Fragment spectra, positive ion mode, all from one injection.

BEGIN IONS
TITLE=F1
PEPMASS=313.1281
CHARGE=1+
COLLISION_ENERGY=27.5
69.0343 68 C4H5O+
81.0342 66 C5H5O+
83.0498 47 C5H7O+
93.0704 48 C7H9+
111.0808 96 C7H11O+
139.0753 100 C8H11O2+
141.0911 73 C8H13O2+
151.0753 49 C9H11O2+
209.1173 90 C12H17O3+
295.1177 79 C15H19O6+ (H2O lost)
END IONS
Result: Ion formula C15H21O7+; adduct and structure open.

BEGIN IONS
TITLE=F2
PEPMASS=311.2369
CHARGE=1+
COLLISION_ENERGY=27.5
69.0708 98 C5H9+
81.0705 50 C6H9+
83.0861 60 C6H11+
93.0705 100 C7H9+
95.0497 68 C6H7O+
95.0862 96 C7H11+
105.0703 81 C8H9+
119.0859 69 C9H11+
121.1014 63 C9H13+
159.1172 53 C12H15+
END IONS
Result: Ion formula C22H31O+; adduct and structure open.
Chance of each structure: Desogestrel, C#CC1(O)CCC2C3CCC4=CCCCC4C3C(=C)CC21CC as [M+H]+: 7% | CC(C=CC=C(C)C1=CC2=C(C)CCCC2(C)CCC1)=CC=O as [M+H]+: 7% | CC(C=CC=C(C)C1=CC2=C(CCC1)CCCC2(C)C)=CC=O as [M+H]+: 6% | CC12Cc3cocc3CC1CCC1C2CCC2(C)C1CCC2(C)O as [M+H-H2O]+: 4% | other: 76%

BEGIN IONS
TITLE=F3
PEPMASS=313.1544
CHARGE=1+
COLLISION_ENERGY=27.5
93.0704 2
103.0547 6 C8H7+
120.0810 100 C8H10N+
166.0864 5 C9H12NO2+
END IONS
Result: Phe-Phe, NC(Cc1ccccc1)C(=O)NC(Cc1ccccc1)C(=O)O or a close isomer (C18H20N2O3, [M+H]+).
Chance of each structure for C18H20N2O3 [M+H]+: Phe-Phe, NC(Cc1ccccc1)C(=O)NC(Cc1ccccc1)C(=O)O: 96% | other: 4%

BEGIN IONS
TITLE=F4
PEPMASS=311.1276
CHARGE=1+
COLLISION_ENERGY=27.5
137.0597 100 C8H9O2+
161.0596 15 C10H9O2+
187.0754 30 C12H11O2+
190.0777 28 C15H10+•
191.0855 50 C15H11+
219.0804 67 C16H11O+ (C3H8O3 lost)
247.0750 26 C17H11O2+ (C2H8O2 lost)
251.1065 87 C17H15O2+ (C2H4O2 lost)
279.1016 67 C18H15O3+ (CH4O lost)
311.1286 62 C19H19O4+ precursor
END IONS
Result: Ion formula C19H19O4+; adduct and structure open.

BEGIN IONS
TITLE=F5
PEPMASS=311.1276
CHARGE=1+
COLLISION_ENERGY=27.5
137.0598 100 C8H9O2+
161.0600 17 C10H9O2+
187.0753 31 C12H11O2+
190.0777 18 C15H10+•
191.0855 39 C15H11+
219.0806 54 C16H11O+ (C3H8O3 lost)
247.0757 24 C17H11O2+ (C2H8O2 lost)
251.1067 74 C17H15O2+ (C2H4O2 lost)
279.1016 64 C18H15O3+ (CH4O lost)
311.1276 65 C19H19O4+ precursor
END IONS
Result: Ion formula C19H19O4+; adduct and structure open.

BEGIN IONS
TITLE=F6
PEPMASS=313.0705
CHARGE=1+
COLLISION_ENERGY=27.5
160.0518 16 C10H8O2+•
205.0648 45 C15H9O+
221.0597 22 C15H9O2+ (C2H4O4 lost)
223.0752 100 C15H11O2+ (C2H2O4 lost)
233.0596 27 C16H9O2+ (CH4O4 lost)
249.0545 28 C16H9O3+ (CH2O2 + H2O lost)
251.0703 86 C16H11O3+ (CH2O3 lost)
269.0807 39 C16H13O4+ (CO2 lost)
277.0493 19 C17H9O4+ (2 H2O lost)
295.0599 45 C17H11O5+ (H2O lost)
END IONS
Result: C17H13O6+; most likely C17H12O6 as [M+H]+. No structure assigned.

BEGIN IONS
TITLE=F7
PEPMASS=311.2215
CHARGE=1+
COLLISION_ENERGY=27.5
55.0551 82 C4H7+
57.0343 44 C3H5O+
67.0550 57 C5H7+
69.0707 100 C5H9+
81.0705 92 C6H9+
83.0862 69 C6H11+
95.0860 56 C7H11+
109.0651 54 C7H9O+
137.0597 48 C8H9O2+
293.2110 52 C18H29O3+ (H2O lost)
END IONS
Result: Ion formula C18H31O4+; adduct and structure open.

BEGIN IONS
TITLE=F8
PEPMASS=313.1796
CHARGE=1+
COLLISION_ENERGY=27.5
81.0342 96 C5H5O+
91.0547 51 C7H7+
93.0704 32 C7H9+
95.0496 55 C6H7O+
105.0704 53 C8H9+
117.0702 39 C9H9+
131.0491 39 C9H7O+
131.0856 38 C10H11+
295.1687 43
313.1797 100 C20H25O3+ precursor
END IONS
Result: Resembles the [M+H-H2O]+ spectrum of 5-[2-(furan-3-yl)ethyl]-8-hydroxy-5,6,8a-trimethyl-3,4,4a,6,7,8-hexahydronaphthalene-1-carboxylic acid (CC1CC(O)C2(C)C(C(=O)O)=CCCC2C1(C)CCc1ccoc1, m/z 315.1955); the precursor differs by -H2. Ion formula C20H25O3+. The formula is firmer than the structure.

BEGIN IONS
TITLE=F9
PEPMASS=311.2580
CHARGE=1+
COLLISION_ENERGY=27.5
55.0551 63 C4H7+
57.0707 42 C4H9+
69.0706 87 C5H9+
71.0863 94 C5H11+
81.0706 61 C6H9+
83.0862 73 C6H11+
95.0860 58 C7H11+
99.0809 77 C6H11O+
279.2315 58 C18H31O2+ (CH4O lost)
311.2581 100 C19H35O3+ precursor
END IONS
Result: Ion formula C19H35O3+; adduct and structure open.

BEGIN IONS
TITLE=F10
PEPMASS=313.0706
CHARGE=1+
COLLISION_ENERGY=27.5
137.0234 30
205.0649 47 C15H9O+
221.0598 28 C15H9O2+ (C2H4O4 lost)
223.0754 100 C15H11O2+ (C2H2O4 lost)
233.0598 25 C16H9O2+ (CH4O4 lost)
249.0547 30 C16H9O3+ (CH2O2 + H2O lost)
251.0704 94 C16H11O3+ (CH2O3 lost)
269.0808 52 C16H13O4+ (CO2 lost)
277.0496 22 C17H9O4+ (2 H2O lost)
295.0603 52 C17H11O5+ (H2O lost)
END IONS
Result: [M+H]+ of C17H12O6. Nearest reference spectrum 4-(3,4-dihydroxyphenyl)-6,7-dihydroxynaphthalene-2-carboxylic acid, O=C(O)c1cc(-c2ccc(O)c(O)c2)c2cc(O)c(O)cc2c1; the fit is partial, so an isomer is as likely.

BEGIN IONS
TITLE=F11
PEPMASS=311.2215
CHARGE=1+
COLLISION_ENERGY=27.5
69.0707 62 C5H9+
79.0549 67 C6H7+
81.0706 87 C6H9+
93.0704 82 C7H9+
95.0860 61 C7H11+
107.0859 53 C8H11+
121.1015 54 C9H13+
209.1171 100 C12H17O3+
237.1120 99
275.2003 91 C18H27O2+ (2 H2O lost)
END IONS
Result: Ion formula C18H31O4+; adduct and structure open.

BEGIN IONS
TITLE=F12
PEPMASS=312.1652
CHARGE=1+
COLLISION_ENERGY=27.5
61.0292 11 C2H5O2+
69.0343 15 C4H5O+
69.0707 12 C5H9+
85.0290 100 C4H5O2+
87.0810 19 C5H11O+
97.0289 25 C5H5O2+
109.0288 9 C6H5O2+
127.0392 30 C6H7O3+
145.0496 46 C6H9O4+
163.0604 10 C6H11O5+
END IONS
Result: C12H26NO8+; most likely C12H22O8 as [M+NH4]+. No structure assigned.

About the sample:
Organism listed for the study: Taraxacum mongolicum
Instrument: Q Exactive
Title: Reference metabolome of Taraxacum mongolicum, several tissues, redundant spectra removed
